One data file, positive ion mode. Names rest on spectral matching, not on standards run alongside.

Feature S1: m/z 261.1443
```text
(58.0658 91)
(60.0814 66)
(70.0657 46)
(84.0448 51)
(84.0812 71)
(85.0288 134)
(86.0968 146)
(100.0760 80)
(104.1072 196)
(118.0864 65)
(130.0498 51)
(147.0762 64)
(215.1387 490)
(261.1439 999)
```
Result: The ion is C11H21N2O5+. Likely class: Carboxylic acids and derivatives. Confidence 0.99. tR 0.4 min.
Possible structures for C11H20N2O5 [M+H]+ (probability): gamma-Glu-Ile, CCC(C)C(NC(=O)CCC(N)C(=O)O)C(=O)O (11%); gamma-Glutamylleucine, CC(C)CC(NC(=O)CCC(N)C(=O)O)C(=O)O (5%); other (84%)
Peak assignments: 261.1439 = C11H21N2O5+ (precursor); 215.1387 = C10H19N2O3+ (CH2O2 lost); 147.0762 = C5H11N2O3+; 130.0498 = C5H8NO3+; 118.0864 = C5H12NO2+; 104.1072 = C5H14NO+; 100.0760 = C5H10NO+; 86.0968 = C5H12N+; 85.0288 = C4H5O2+; 84.0812 = C5H10N+; 84.0448 = C4H6NO+; 70.0657 = C4H8N+; 60.0814 = C3H10N+; 58.0658 = C3H8N+

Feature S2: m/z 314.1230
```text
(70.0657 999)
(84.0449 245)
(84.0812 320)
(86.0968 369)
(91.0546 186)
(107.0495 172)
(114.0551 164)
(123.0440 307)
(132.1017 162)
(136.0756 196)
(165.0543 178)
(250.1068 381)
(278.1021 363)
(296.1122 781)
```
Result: Tentative composition C14H20NO7+. Confidence 0.54. tR 0.5 min.
Peak assignments: 296.1122 = C14H18NO6+ (H2O lost); 278.1021 = C14H16NO5+ (2 H2O lost); 250.1068 = C13H16NO4+ (CH2O2 + H2O lost); 165.0543 = C9H9O3+; 136.0756 = C8H10NO+; 132.1017 = C6H14NO2+; 123.0440 = C7H7O2+; 114.0551 = C5H8NO2+; 107.0495 = C7H7O+; 91.0546 = C7H7+; 86.0968 = C5H12N+; 84.0812 = C5H10N+; 84.0449 = C4H6NO+; 70.0657 = C4H8N+

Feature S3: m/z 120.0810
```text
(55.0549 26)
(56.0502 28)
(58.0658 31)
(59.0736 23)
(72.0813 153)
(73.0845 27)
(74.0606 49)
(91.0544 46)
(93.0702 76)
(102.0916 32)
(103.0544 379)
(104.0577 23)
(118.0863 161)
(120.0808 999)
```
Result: The ion is C8H10N+. May be an in-source fragment. Confidence 0.96. tR 0.5 min.
Peak assignments: 120.0808 = C8H10N+ (precursor); 103.0544 = C8H7+ (NH3 lost); 93.0702 = C7H9+ (HCN lost); 91.0544 = C7H7+ (CH3N lost); 56.0502 = C3H6N+ (C5H4 lost); 55.0549 = C4H7+ (C4H3N lost)

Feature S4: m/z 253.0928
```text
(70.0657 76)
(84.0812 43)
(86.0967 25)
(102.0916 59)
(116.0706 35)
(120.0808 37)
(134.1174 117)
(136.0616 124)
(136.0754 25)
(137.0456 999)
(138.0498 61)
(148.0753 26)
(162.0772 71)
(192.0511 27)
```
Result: Ion C10H13N4O4+, likely [M+H]+ of C10H12N4O4; structure open. Confidence 0.98. tR 0.5 min.
Possible structures for C10H12N4O4 [M+H]+ (probability): Deoxyinosine, O=c1[nH]cnc2c1ncn2C1CC(O)C(CO)O1 (22%); other (78%)
Peak assignments: 137.0456 = C5H5N4O+; 136.0616 = C4H10NO4+; 84.0812 = C5H10N+; 70.0657 = C4H8N+

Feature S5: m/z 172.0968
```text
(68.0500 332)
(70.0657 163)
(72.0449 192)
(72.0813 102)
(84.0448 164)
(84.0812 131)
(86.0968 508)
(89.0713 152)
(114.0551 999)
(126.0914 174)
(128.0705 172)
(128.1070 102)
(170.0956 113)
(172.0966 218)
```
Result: Ion C8H14NO3+, likely [M+H]+ of C8H13NO3; structure open. Confidence 0.76. tR 0.5 min.
Peak assignments: 172.0966 = C8H14NO3+ (precursor); 128.1070 = C7H14NO+ (CO2 lost); 128.0705 = C6H10NO2+ (C2H4O lost); 126.0914 = C7H12NO+ (CH2O2 lost); 114.0551 = C5H8NO2+ (C3H6O lost); 86.0968 = C5H12N+ (C3H2O3 lost); 84.0812 = C5H10N+ (C3H4O3 lost); 84.0448 = C4H6NO+ (C4H8O2 lost); 72.0813 = C4H10N+; 72.0449 = C3H6NO+; 70.0657 = C4H8N+; 68.0500 = C4H6N+

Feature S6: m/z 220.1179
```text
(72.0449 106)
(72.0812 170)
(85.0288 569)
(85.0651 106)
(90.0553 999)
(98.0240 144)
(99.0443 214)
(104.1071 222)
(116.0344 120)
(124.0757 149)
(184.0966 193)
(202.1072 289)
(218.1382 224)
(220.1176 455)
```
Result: C9H17NO5, [M+H]+: pantothenic acid or an isomer (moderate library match). CC(C)(CO)C(O)C(=O)NCCC(=O)O. Compound class: Organooxygen compounds. tR 0.5 min.
Peak assignments: 220.1176 = C9H18NO5+ (precursor); 202.1072 = C9H16NO4+ (H2O lost); 184.0966 = C9H14NO3+ (2 H2O lost); 124.0757 = C7H10NO+ (C2H8O4 lost); 116.0344 = C4H6NO3+; 98.0240 = C4H4NO2+; 90.0553 = C3H8NO2+; 85.0651 = C5H9O+; 72.0449 = C3H6NO+

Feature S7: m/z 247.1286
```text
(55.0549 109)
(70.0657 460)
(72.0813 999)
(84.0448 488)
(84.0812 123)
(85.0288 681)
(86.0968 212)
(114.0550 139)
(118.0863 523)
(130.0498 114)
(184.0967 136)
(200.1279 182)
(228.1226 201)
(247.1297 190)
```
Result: Ion C10H19N2O5+, likely [M+H]+ of C10H18N2O5; structure open. Likely class: Carboxylic acids and derivatives. Confidence 0.90. tR 0.5 min.
Possible structures for C10H18N2O5 [M+H]+ (probability): gamma-glutamylvaline, CC(C)C(NC(=O)CCC(N)C(=O)O)C(=O)O (36%); H-glu-val-oh, CC(C)C(NC(=O)C(N)CCC(=O)O)C(=O)O (5%); 2-amino-5-[[(1S)-1-carboxybutyl]amino]-5-oxopentanoic acid, CCCC(NC(=O)CCC(N)C(=O)O)C(=O)O (5%); other (54%)
Peak assignments: 247.1297 = C10H19N2O5+ (precursor); 184.0967 = C9H14NO3+ (CH5NO2 lost); 130.0498 = C5H8NO3+; 118.0863 = C5H12NO2+; 114.0550 = C5H8NO2+; 86.0968 = C5H12N+; 85.0288 = C4H5O2+; 84.0812 = C5H10N+; 84.0448 = C4H6NO+; 72.0813 = C4H10N+; 70.0657 = C4H8N+; 55.0549 = C4H7+

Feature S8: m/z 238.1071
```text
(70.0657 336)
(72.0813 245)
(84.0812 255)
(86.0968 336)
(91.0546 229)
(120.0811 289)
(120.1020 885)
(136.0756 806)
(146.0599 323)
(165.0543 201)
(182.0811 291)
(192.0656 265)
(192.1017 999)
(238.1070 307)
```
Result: Ion C12H16NO4+, likely [M+H]+ of C12H15NO4; structure open. Likely class: Carboxylic acids and derivatives. Confidence 0.96. tR 0.6 min.
Possible structures for C12H15NO4 [M+H]+ (probability): 3-(4-hydroxyphenyl)-2-(propanoylamino)propanoic acid, CCC(=O)NC(Cc1ccc(O)cc1)C(=O)O (18%); other (82%)
Peak assignments: 238.1070 = C12H16NO4+ (precursor); 192.1017 = C11H14NO2+ (CH2O2 lost); 192.0656 = C10H10NO3+ (C2H6O lost); 182.0811 = C9H12NO3+ (C3H4O lost); 165.0543 = C9H9O3+ (C3H7NO lost); 146.0599 = C9H8NO+ (C3H8O3 lost); 136.0756 = C8H10NO+; 120.0811 = C8H10N+; 91.0546 = C7H7+; 86.0968 = C5H12N+; 84.0812 = C5H10N+; 72.0813 = C4H10N+; 70.0657 = C4H8N+

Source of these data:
Organism or sample type: Mus musculus
MS platform: Q Exactive Plus
Strain: C3H/HeJ
Material: liver
Time: 17 days after infection
Health: acute Chagas disease
Treatment: infected, carnitine
Method: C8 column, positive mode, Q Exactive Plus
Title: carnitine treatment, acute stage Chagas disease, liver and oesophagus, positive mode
